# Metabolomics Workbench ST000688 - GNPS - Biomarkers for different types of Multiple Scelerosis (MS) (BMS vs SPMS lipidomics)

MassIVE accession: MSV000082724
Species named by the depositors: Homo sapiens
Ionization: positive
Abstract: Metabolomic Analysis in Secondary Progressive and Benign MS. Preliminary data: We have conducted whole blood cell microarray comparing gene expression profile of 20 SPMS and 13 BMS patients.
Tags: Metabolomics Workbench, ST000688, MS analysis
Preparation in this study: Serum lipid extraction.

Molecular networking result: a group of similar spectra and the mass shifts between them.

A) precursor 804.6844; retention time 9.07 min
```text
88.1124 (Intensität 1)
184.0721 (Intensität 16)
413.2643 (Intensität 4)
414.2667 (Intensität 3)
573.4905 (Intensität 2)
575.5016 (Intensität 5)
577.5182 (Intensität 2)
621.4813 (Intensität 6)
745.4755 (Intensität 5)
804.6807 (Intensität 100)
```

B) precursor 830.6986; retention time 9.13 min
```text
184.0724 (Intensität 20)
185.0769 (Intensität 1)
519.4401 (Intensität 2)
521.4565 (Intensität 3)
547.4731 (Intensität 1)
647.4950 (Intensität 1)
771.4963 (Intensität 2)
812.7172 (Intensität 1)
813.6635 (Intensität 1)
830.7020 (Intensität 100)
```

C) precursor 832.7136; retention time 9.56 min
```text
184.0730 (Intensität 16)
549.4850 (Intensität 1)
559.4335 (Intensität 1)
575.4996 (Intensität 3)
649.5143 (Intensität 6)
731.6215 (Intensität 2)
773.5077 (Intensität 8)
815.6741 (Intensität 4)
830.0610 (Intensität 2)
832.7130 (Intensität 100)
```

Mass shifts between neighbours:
C vs B: delta m/z 2.0150, +H2
C vs A: delta m/z 28.0292, +C2H4

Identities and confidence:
C: Lipid: PC O-40:0 (C48H98NO7P, [M+H]+). Sum composition; the individual chains are not resolved.
B: Level 3: PC O-40:1 | C48H96NO7P | [M+H]+. Sum composition; the individual chains are not resolved.
A: Lipid: PC O-38:0 (C46H94NO7P, [M+H]+). Only the total of carbons and double bonds is known.
